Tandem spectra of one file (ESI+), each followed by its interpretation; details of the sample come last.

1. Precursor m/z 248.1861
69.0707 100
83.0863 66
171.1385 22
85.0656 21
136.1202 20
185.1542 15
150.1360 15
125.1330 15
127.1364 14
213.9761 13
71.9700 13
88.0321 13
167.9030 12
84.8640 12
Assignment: Composition C12H26NO4+; not identified further. Retention time: 13.4 min.
Peak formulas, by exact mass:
  m/z 185.1542 C11H21O2+ (CH5NO2 lost)
  m/z 171.1385 C10H19O2+ (C2H7NO2 lost)
  m/z 125.1330 C9H17+
  m/z 88.0321 C7H4+•
  m/z 85.0656 C5H9O+
  m/z 83.0863 C6H11+
  m/z 69.0707 C5H9+

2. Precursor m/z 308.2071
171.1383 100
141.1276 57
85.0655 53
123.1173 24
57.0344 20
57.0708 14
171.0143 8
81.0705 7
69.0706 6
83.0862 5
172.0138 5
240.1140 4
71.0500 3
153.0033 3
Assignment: C14H30NO6+; most likely C14H26O6 as [M+NH4]+. No structure assigned. Retention time: 13.4 min.
Peak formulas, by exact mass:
  m/z 171.1383 C10H19O2+
  m/z 141.1276 C9H17O+
  m/z 123.1173 C9H15+
  m/z 85.0655 C5H9O+
  m/z 83.0862 C6H11+
  m/z 81.0705 C6H9+
  m/z 69.0706 C5H9+
  m/z 57.0708 C4H9+
  m/z 57.0344 C3H5O+

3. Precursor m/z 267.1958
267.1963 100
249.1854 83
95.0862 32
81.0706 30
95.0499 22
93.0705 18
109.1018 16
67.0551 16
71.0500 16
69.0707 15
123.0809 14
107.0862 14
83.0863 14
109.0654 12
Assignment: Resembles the [M+H]+ spectrum of FA 18:3;O (m/z 295.2268); the precursor differs by -C2H4. So [M+H]+ of C16H26O3. Suggests C2H4 fewer (chain two carbons shorter). The link is tentative. Retention time: 13.4 min.
Peak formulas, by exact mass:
  m/z 267.1963 precursor
  m/z 249.1854 C16H25O2+ (H2O lost)
  m/z 123.0809 C8H11O+
  m/z 109.1018 C8H13+
  m/z 109.0654 C7H9O+
  m/z 107.0862 C8H11+
  m/z 95.0862 C7H11+
  m/z 95.0499 C6H7O+
  m/z 93.0705 C7H9+
  m/z 83.0863 C6H11+
  m/z 81.0706 C6H9+
  m/z 71.0500 C4H7O+
  m/z 69.0707 C5H9+
  m/z 67.0551 C5H7+

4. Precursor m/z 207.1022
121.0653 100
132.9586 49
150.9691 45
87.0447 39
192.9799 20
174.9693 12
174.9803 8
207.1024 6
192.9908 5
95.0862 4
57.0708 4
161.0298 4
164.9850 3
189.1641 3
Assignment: Composition C12H15O3+; not identified further. Retention time: 13.2 min.
Peak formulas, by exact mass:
  m/z 207.1024 precursor
  m/z 121.0653 C8H9O+ (C4H6O2 lost)
  m/z 95.0862 C7H11+
  m/z 87.0447 C4H7O2+

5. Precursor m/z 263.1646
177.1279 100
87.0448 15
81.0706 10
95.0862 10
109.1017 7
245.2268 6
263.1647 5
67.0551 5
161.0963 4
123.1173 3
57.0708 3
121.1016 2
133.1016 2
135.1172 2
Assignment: Composition C16H23O3+; not identified further. Retention time: 13.4 min.
Peak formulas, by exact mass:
  m/z 263.1647 precursor
  m/z 177.1279 C12H17O+ (C4H6O2 lost)
  m/z 161.0963 C11H13O+
  m/z 109.1017 C8H13+
  m/z 95.0862 C7H11+
  m/z 87.0448 C4H7O2+
  m/z 81.0706 C6H9+
  m/z 67.0551 C5H7+

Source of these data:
Mass spectrometer: Q Exactive
Run type: blank
Data set: Tiny Earth JGI strains Batch 1
